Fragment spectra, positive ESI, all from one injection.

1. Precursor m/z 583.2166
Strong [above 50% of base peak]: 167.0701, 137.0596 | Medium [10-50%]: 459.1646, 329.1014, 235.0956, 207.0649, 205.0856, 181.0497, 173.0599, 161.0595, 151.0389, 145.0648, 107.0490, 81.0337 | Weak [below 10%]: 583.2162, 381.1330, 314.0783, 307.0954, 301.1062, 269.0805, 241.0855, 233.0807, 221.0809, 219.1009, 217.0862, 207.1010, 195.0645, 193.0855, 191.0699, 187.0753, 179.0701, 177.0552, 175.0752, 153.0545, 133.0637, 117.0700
The ion is C31H35O11+. Elutes at 4.2 min.
Peaks: 81.0337 = C5H5O+; 107.0490 = C7H7O+; 117.0700 = C9H9+; 137.0596 = C8H9O2+; 145.0648 = C10H9O+; 151.0389 = C8H7O3+; 161.0595 = C10H9O2+; 167.0701 = C9H11O3+; 173.0599 = C11H9O2+; 175.0752 = C11H11O2+; 181.0497 = C9H9O4+; 187.0753 = C12H11O2+; 191.0699 = C11H11O3+; 193.0855 = C11H13O3+; 205.0856 = C12H13O3+; 207.0649 = C11H11O4+; 207.1010 = C12H15O3+; 217.0862 = C13H13O3+; 233.0807 = C13H13O4+; 235.0956 = C13H15O4+; 241.0855 = C15H13O3+; 269.0805 = C16H13O4+; 329.1014 = C18H17O6+; 381.1330 = C22H21O6+; 459.1646 = C24H27O9+; 583.2162 = C31H35O11+ precursor

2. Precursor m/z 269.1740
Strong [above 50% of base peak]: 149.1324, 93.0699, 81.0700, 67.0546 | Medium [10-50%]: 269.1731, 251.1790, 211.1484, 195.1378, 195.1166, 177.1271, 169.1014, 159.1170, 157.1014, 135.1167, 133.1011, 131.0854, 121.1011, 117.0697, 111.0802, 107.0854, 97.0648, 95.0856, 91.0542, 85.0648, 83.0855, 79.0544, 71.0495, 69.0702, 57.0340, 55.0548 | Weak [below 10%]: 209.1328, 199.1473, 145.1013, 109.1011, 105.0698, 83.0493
The ion is C15H25O4+. Elutes at 4.2 min.
Peaks: 55.0548 = C4H7+; 57.0340 = C3H5O+; 67.0546 = C5H7+; 69.0702 = C5H9+; 71.0495 = C4H7O+; 79.0544 = C6H7+; 81.0700 = C6H9+; 83.0493 = C5H7O+; 83.0855 = C6H11+; 85.0648 = C5H9O+; 91.0542 = C7H7+; 93.0699 = C7H9+; 95.0856 = C7H11+; 97.0648 = C6H9O+; 105.0698 = C8H9+; 107.0854 = C8H11+; 109.1011 = C8H13+; 111.0802 = C7H11O+; 117.0697 = C9H9+; 121.1011 = C9H13+; 131.0854 = C10H11+; 133.1011 = C10H13+; 135.1167 = C10H15+; 145.1013 = C11H13+; 149.1324 = C11H17+; 157.1014 = C12H13+; 159.1170 = C12H15+; 169.1014 = C13H13+; 177.1271 = C12H17O+ (C3H8O3 lost); 195.1378 = C12H19O2+ (C3H6O2 lost); 269.1731 = C15H25O4+ precursor

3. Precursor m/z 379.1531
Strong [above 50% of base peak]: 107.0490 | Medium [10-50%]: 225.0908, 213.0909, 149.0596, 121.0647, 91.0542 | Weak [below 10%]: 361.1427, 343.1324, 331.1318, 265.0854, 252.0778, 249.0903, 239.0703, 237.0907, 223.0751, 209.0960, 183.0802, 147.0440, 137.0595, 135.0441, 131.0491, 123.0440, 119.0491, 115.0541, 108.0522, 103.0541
The ion is C23H23O5+. Elutes at 4.2 min.
Peaks: 91.0542 = C7H7+; 107.0490 = C7H7O+; 119.0491 = C8H7O+; 121.0647 = C8H9O+; 137.0595 = C8H9O2+; 149.0596 = C9H9O2+; 213.0909 = C14H13O2+; 225.0908 = C15H13O2+; 237.0907 = C16H13O2+; 343.1324 = C23H19O3+ (2 H2O lost); 361.1427 = C23H21O4+ (H2O lost)

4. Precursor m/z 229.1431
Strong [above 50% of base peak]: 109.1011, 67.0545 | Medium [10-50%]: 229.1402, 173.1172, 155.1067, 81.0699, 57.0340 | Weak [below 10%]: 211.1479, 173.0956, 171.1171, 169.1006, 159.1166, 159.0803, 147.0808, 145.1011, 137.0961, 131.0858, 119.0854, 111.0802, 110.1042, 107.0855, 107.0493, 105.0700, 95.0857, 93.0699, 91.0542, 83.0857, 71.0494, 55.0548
Likely formula C12H20O4 ([M+H]+, ion C12H21O4+). Elutes at 4.2 min.
Peaks: 57.0340 = C3H5O+; 67.0545 = C5H7+; 81.0699 = C6H9+; 83.0857 = C6H11+; 91.0542 = C7H7+; 95.0857 = C7H11+; 107.0493 = C7H7O+; 109.1011 = C8H13+; 111.0802 = C7H11O+; 119.0854 = C9H11+; 137.0961 = C9H13O+ (C3H8O3 lost); 145.1011 = C11H13+ (CH8O4 lost); 147.0808 = C10H11O+ (C2H10O3 lost); 155.1067 = C9H15O2+ (C3H6O2 lost); 159.0803 = C11H11O+ (CH10O3 lost); 173.1172 = C9H17O3+ (C3H4O lost)

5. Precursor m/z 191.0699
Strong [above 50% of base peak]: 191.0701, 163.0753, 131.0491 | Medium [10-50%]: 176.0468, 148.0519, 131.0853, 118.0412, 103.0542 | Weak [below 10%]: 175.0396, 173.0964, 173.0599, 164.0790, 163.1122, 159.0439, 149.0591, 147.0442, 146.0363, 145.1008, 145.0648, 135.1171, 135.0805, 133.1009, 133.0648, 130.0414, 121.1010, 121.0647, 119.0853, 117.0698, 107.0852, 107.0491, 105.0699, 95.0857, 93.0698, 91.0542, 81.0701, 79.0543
The ion is C11H11O3+. Elutes at 4.2 min.
Peaks: 91.0542 = C7H7+; 103.0542 = C8H7+ (C3H4O3 lost); 105.0699 = C8H9+ (C3H2O3 lost); 107.0491 = C7H7O+ (C4H4O2 lost); 107.0852 = C8H11+ (C3O3 lost); 117.0698 = C9H9+ (C2H2O3 lost); 118.0412 = C8H6O+•; 119.0853 = C9H11+ (C2O3 lost); 131.0491 = C9H7O+ (C2H4O2 lost); 133.0648 = C9H9O+ (C2H2O2 lost); 135.0805 = C9H11O+ (C2O2 lost); 145.0648 = C10H9O+ (CH2O2 lost); 147.0442 = C9H7O2+ (C2H4O lost); 148.0519 = C9H8O2+•; 159.0439 = C10H7O2+ (CH4O lost); 163.0753 = C10H11O2+ (CO lost); 173.0599 = C11H9O2+ (H2O lost); 175.0396 = C10H7O3+ (CH4 lost); 176.0468 = C10H8O3+•; 191.0701 = C11H11O3+ precursor

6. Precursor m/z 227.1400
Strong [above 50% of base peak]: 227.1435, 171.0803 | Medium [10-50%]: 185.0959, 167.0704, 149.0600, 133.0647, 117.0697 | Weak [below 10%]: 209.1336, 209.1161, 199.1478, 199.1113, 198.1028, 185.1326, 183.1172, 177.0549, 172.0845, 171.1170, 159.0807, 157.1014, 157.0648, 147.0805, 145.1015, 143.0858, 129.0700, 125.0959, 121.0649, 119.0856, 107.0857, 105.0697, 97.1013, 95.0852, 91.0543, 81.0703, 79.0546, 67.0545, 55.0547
The ion is C16H19O+. Elutes at 4.2 min.
Peaks: 55.0547 = C4H7+; 67.0545 = C5H7+; 79.0546 = C6H7+; 81.0703 = C6H9+; 91.0543 = C7H7+; 95.0852 = C7H11+; 97.1013 = C7H13+; 105.0697 = C8H9+; 107.0857 = C8H11+; 117.0697 = C9H9+; 119.0856 = C9H11+; 121.0649 = C8H9O+; 125.0959 = C8H13O+; 129.0700 = C10H9+ (C6H10O lost); 133.0647 = C9H9O+ (C7H10 lost); 143.0858 = C11H11+ (C5H8O lost); 145.1015 = C11H13+ (C5H6O lost); 147.0805 = C10H11O+ (C6H8 lost); 157.0648 = C11H9O+ (C5H10 lost); 157.1014 = C12H13+ (C4H6O lost); 159.0807 = C11H11O+ (C5H8 lost); 171.0803 = C12H11O+ (C4H8 lost); 171.1170 = C13H15+ (C3H4O lost); 183.1172 = C14H15+ (C2H4O lost); 185.0959 = C13H13O+ (C3H6 lost); 185.1326 = C14H17+ (C2H2O lost); 199.1113 = C14H15O+ (C2H4 lost); 199.1478 = C15H19+ (CO lost); 227.1435 = C16H19O+ precursor

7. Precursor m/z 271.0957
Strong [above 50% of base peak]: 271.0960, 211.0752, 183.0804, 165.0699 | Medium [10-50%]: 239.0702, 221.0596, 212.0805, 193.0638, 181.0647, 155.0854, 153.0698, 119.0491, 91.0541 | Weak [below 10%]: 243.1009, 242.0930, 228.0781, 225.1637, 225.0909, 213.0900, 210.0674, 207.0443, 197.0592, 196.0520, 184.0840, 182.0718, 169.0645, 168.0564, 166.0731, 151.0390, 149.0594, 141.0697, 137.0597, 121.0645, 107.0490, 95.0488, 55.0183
The ion is C16H15O4+. Elutes at 4.2 min.
Peaks: 55.0183 = C3H3O+; 91.0541 = C7H7+; 95.0488 = C6H7O+; 107.0490 = C7H7O+; 119.0491 = C8H7O+; 121.0645 = C8H9O+; 137.0597 = C8H9O2+; 141.0697 = C11H9+; 149.0594 = C9H9O2+; 151.0390 = C8H7O3+; 153.0698 = C12H9+; 155.0854 = C12H11+; 165.0699 = C13H9+; 169.0645 = C12H9O+; 181.0647 = C13H9O+ (C3H6O3 lost); 183.0804 = C13H11O+ (C3H4O3 lost); 193.0638 = C14H9O+ (C2H6O3 lost); 197.0592 = C13H9O2+ (C3H6O2 lost); 211.0752 = C14H11O2+ (C2H4O2 lost); 213.0900 = C14H13O2+ (C2H2O2 lost); 221.0596 = C15H9O2+ (CH6O2 lost); 225.0909 = C15H13O2+ (CH2O2 lost); 228.0781 = C14H12O3+•; 239.0702 = C15H11O3+ (CH4O lost); 243.1009 = C15H15O3+ (CO lost); 271.0960 = C16H15O4+ precursor

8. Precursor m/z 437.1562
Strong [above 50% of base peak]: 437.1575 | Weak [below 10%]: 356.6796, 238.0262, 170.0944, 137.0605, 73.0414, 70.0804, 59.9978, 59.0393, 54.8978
No confident match or formula. Elutes at 4.3 min.

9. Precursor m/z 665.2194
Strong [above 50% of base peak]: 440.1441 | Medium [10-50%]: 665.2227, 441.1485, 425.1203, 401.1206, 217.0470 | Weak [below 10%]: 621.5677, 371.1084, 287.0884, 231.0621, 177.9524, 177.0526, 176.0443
Likely formula C33H38O13 ([M+Na]+, ion C33H38NaO13+). Elutes at 4.3 min.
Possible structures for C33H38O13 [M+Na]+ (probability): 23% HDPP-syringaresinol, COc1cc(C(=O)C(CO)Oc2c(OC)cc(C3OCC4C(c5cc(OC)c(O)c(OC)c5)OCC34)cc2OC)cc(OC)c1O (in silico); 77% none of these
Peaks: 177.0526 = C8H10NaO3+; 217.0470 = C10H10NaO4+; 231.0621 = C11H12NaO4+; 401.1206 = C19H22NaO8+; 425.1203 = C21H22NaO8+; 440.1441 = C22H25NaO8+•; 665.2227 = C33H38NaO13+ precursor

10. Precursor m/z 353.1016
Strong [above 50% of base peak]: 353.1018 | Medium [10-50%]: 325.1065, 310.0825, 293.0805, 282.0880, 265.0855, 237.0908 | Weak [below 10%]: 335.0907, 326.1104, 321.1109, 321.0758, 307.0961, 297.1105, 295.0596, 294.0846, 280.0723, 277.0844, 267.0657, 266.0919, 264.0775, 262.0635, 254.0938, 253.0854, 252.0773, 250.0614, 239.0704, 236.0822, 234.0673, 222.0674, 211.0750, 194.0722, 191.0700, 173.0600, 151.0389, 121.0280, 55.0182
The ion is C20H17O6+. Elutes at 4.3 min.
Peaks: 55.0182 = C3H3O+; 151.0389 = C8H7O3+; 173.0600 = C11H9O2+; 191.0700 = C11H11O3+; 194.0722 = C14H10O+•; 211.0750 = C14H11O2+; 222.0674 = C15H10O2+•; 237.0908 = C16H13O2+; 239.0704 = C15H11O3+; 253.0854 = C16H13O3+; 265.0855 = C17H13O3+ (C3H4O3 lost); 267.0657 = C16H11O4+ (C4H6O2 lost); 282.0880 = C17H14O4+•; 293.0805 = C18H13O4+ (C2H4O2 lost); 295.0596 = C17H11O5+ (C3H6O lost); 307.0961 = C19H15O4+ (CH2O2 lost); 310.0825 = C18H14O5+•; 321.0758 = C19H13O5+ (CH4O lost); 325.1065 = C19H17O5+ (CO lost); 335.0907 = C20H15O5+ (H2O lost); 353.1018 = C20H17O6+ precursor

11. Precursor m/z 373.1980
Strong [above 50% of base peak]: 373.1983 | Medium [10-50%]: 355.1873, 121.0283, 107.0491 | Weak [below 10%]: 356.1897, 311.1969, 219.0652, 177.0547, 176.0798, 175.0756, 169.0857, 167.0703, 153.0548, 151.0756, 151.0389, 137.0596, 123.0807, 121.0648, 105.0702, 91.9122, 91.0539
Likely formula C20H30O5 ([M+Na]+, ion C20H30NaO5+). Elutes at 4.3 min.
Peaks: 91.0539 = C7H7+; 105.0702 = C8H9+; 107.0491 = C7H7O+; 121.0283 = C7H5O2+; 121.0648 = C8H9O+; 123.0807 = C8H11O+; 137.0596 = C8H9O2+; 151.0389 = C8H7O3+; 151.0756 = C9H11O2+; 153.0548 = C8H9O3+; 167.0703 = C9H11O3+; 169.0857 = C9H13O3+; 175.0756 = C11H11O2+; 177.0547 = C10H9O3+; 219.0652 = C12H11O4+; 311.1969 = C19H28NaO2+ (CH2O3 lost); 355.1873 = C20H28NaO4+ (H2O lost); 373.1983 = C20H30NaO5+ precursor

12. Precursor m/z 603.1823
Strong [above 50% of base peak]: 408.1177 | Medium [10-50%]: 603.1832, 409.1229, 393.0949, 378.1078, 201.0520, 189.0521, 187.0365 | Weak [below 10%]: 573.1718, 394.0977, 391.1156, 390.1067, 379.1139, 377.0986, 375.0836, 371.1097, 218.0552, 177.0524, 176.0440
Likely formula C31H32O11 ([M+Na]+, ion C31H32NaO11+). Elutes at 4.3 min.
Possible structures for C31H32O11 [M+Na]+ (probability): 16% COc1cc(C(=O)C(CO)Oc2c(OC)cc(C3Oc4c(OC)cc(C=CC=O)cc4C3CO)cc2OC)ccc1O (in silico); 84% none of these
Peaks: 177.0524 = C8H10NaO3+; 187.0365 = C9H8NaO3+; 189.0521 = C9H10NaO3+; 201.0520 = C10H10NaO3+; 371.1097 = C18H20NaO7+; 375.0836 = C20H16NaO6+; 377.0986 = C20H18NaO6+; 378.1078 = C20H19NaO6+•; 379.1139 = C20H20NaO6+; 393.0949 = C20H18NaO7+; 408.1177 = C21H21NaO7+•; 603.1832 = C31H32NaO11+ precursor

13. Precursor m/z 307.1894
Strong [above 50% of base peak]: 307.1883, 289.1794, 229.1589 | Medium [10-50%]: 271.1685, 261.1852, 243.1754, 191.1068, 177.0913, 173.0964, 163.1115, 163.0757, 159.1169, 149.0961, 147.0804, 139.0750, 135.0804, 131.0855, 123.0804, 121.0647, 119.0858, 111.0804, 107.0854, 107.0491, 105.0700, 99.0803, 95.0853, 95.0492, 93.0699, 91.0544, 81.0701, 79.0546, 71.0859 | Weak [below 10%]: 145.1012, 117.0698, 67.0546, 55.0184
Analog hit: FA 18:2;O3 | [M+H-2H2O]+ | delta +13.9793 | +O -H2. Ion formula C18H27O4+. Treat the relationship as a lead only. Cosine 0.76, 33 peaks. Elutes at 4.3 min.
Peaks: 55.0184 = C3H3O+; 67.0546 = C5H7+; 79.0546 = C6H7+; 81.0701 = C6H9+; 91.0544 = C7H7+; 93.0699 = C7H9+; 95.0492 = C6H7O+; 95.0853 = C7H11+; 105.0700 = C8H9+; 107.0491 = C7H7O+; 107.0854 = C8H11+; 111.0804 = C7H11O+; 117.0698 = C9H9+; 119.0858 = C9H11+; 121.0647 = C8H9O+; 123.0804 = C8H11O+; 131.0855 = C10H11+; 135.0804 = C9H11O+; 139.0750 = C8H11O2+; 145.1012 = C11H13+; 147.0804 = C10H11O+; 149.0961 = C10H13O+; 159.1169 = C12H15+; 163.0757 = C10H11O2+; 163.1115 = C11H15O+; 173.0964 = C12H13O+; 177.0913 = C11H13O2+; 261.1852 = C17H25O2+ (CH2O2 lost); 271.1685 = C18H23O2+ (2 H2O lost); 289.1794 = C18H25O3+ (H2O lost); 307.1883 = C18H27O4+ precursor

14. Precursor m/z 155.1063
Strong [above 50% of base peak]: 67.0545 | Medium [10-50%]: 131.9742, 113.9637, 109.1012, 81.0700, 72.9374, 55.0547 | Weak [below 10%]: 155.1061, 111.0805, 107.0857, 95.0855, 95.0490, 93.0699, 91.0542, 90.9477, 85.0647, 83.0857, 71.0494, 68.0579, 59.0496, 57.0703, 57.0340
The ion is C9H15O2+. Elutes at 4.4 min.
Peaks: 55.0547 = C4H7+; 59.0496 = C3H7O+ (C6H8O lost); 67.0545 = C5H7+ (C4H8O2 lost); 81.0700 = C6H9+ (C3H6O2 lost); 83.0857 = C6H11+ (C3H4O2 lost); 91.0542 = C7H7+ (C2H8O2 lost); 95.0855 = C7H11+ (C2H4O2 lost); 109.1012 = C8H13+ (CH2O2 lost); 155.1061 = C9H15O2+ precursor

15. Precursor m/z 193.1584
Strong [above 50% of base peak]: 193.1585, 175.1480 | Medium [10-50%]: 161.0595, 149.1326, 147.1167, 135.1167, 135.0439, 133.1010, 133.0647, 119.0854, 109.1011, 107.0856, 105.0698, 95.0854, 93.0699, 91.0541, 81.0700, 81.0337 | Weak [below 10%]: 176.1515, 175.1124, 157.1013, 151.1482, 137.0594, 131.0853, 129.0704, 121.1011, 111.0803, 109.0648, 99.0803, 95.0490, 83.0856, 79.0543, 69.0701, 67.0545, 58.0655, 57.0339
The ion is C13H21O+. Elutes at 4.5 min.
Peaks: 57.0339 = C3H5O+; 67.0545 = C5H7+; 69.0701 = C5H9+; 79.0543 = C6H7+; 81.0337 = C5H5O+; 81.0700 = C6H9+; 83.0856 = C6H11+; 91.0541 = C7H7+; 93.0699 = C7H9+; 95.0490 = C6H7O+ (C7H14 lost); 95.0854 = C7H11+ (C6H10O lost); 99.0803 = C6H11O+ (C7H10 lost); 105.0698 = C8H9+ (C5H12O lost); 107.0856 = C8H11+ (C5H10O lost); 109.0648 = C7H9O+ (C6H12 lost); 109.1011 = C8H13+ (C5H8O lost); 111.0803 = C7H11O+ (C6H10 lost); 119.0854 = C9H11+ (C4H10O lost); 121.1011 = C9H13+ (C4H8O lost); 131.0853 = C10H11+ (C3H10O lost); 133.1010 = C10H13+ (C3H8O lost); 135.1167 = C10H15+ (C3H6O lost); 147.1167 = C11H15+ (C2H6O lost); 149.1326 = C11H17+ (C2H4O lost); 151.1482 = C11H19+ (C2H2O lost); 175.1480 = C13H19+ (H2O lost); 193.1585 = C13H21O+ precursor

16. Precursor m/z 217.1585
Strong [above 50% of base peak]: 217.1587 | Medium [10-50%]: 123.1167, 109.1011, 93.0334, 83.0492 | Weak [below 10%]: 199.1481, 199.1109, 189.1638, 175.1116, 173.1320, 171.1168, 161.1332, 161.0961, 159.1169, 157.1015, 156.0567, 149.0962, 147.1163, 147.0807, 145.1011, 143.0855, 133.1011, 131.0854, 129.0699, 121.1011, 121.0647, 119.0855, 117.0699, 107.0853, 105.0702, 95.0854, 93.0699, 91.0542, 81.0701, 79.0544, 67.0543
The ion is C15H21O+. Elutes at 4.5 min.
Peaks: 67.0543 = C5H7+; 79.0544 = C6H7+; 81.0701 = C6H9+; 83.0492 = C5H7O+; 91.0542 = C7H7+; 93.0334 = C6H5O+; 93.0699 = C7H9+; 95.0854 = C7H11+; 105.0702 = C8H9+; 107.0853 = C8H11+; 109.1011 = C8H13+; 117.0699 = C9H9+; 119.0855 = C9H11+ (C6H10O lost); 121.0647 = C8H9O+ (C7H12 lost); 121.1011 = C9H13+ (C6H8O lost); 123.1167 = C9H15+ (C6H6O lost); 129.0699 = C10H9+ (C5H12O lost); 131.0854 = C10H11+ (C5H10O lost); 133.1011 = C10H13+ (C5H8O lost); 143.0855 = C11H11+ (C4H10O lost); 145.1011 = C11H13+ (C4H8O lost); 147.0807 = C10H11O+ (C5H10 lost); 147.1163 = C11H15+ (C4H6O lost); 149.0962 = C10H13O+ (C5H8 lost); 157.1015 = C12H13+ (C3H8O lost); 159.1169 = C12H15+ (C3H6O lost); 161.0961 = C11H13O+ (C4H8 lost); 161.1332 = C12H17+ (C3H4O lost); 171.1168 = C13H15+ (C2H6O lost); 173.1320 = C13H17+ (C2H4O lost); 175.1116 = C12H15O+ (C3H6 lost); 189.1638 = C14H21+ (CO lost); 199.1481 = C15H19+ (H2O lost); 217.1587 = C15H21O+ precursor

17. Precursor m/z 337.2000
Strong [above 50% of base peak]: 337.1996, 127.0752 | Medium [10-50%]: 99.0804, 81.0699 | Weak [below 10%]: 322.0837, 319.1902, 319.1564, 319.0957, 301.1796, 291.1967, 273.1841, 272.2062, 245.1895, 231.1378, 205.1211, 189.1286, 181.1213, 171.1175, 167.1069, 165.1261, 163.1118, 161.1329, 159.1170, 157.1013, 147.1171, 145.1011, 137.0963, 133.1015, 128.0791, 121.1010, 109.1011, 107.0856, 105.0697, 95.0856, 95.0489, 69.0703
Best ion formula, uncertain: C19H29O5+. Elutes at 4.5 min.
Peaks: 81.0699 = C6H9+; 95.0489 = C6H7O+; 95.0856 = C7H11+; 99.0804 = C6H11O+; 105.0697 = C8H9+; 107.0856 = C8H11+; 109.1011 = C8H13+; 121.1010 = C9H13+; 127.0752 = C7H11O2+; 159.1170 = C12H15+; 167.1069 = C10H15O2+; 245.1895 = C17H25O+ (C2H4O4 lost); 273.1841 = C18H25O2+ (CH2O2 + H2O lost); 301.1796 = C19H25O3+ (2 H2O lost); 319.1902 = C19H27O4+ (H2O lost); 337.1996 = C19H29O5+ precursor

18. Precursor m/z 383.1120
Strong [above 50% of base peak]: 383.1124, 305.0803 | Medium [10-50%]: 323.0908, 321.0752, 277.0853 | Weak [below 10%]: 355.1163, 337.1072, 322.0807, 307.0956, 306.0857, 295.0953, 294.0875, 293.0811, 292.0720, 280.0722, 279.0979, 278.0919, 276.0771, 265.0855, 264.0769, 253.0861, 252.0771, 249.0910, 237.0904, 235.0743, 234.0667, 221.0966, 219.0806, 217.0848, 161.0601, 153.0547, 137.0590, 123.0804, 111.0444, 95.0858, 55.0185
The ion is C21H19O7+. Elutes at 4.5 min.
Peaks: 55.0185 = C3H3O+; 95.0858 = C7H11+; 153.0547 = C8H9O3+; 234.0667 = C16H10O2+•; 237.0904 = C16H13O2+; 249.0910 = C17H13O2+; 265.0855 = C17H13O3+; 277.0853 = C18H13O3+; 280.0722 = C17H12O4+•; 293.0811 = C18H13O4+ (C3H6O3 lost); 295.0953 = C18H15O4+ (C3H4O3 lost); 305.0803 = C19H13O4+ (C2H6O3 lost); 307.0956 = C19H15O4+ (C2H4O3 lost); 321.0752 = C19H13O5+ (C2H6O2 lost); 323.0908 = C19H15O5+ (C2H4O2 lost); 337.1072 = C20H17O5+ (CH2O2 lost); 355.1163 = C20H19O6+ (CO lost); 383.1124 = C21H19O7+ precursor

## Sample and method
Acquired on: Q Exactive
Preparation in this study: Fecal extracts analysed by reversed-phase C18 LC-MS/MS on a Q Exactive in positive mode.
Run type: medium control
Data set: ONR Primary - Rat - fecal
Keywords: ONR, Stool, metabolomics, sleep, GNPS
Accession: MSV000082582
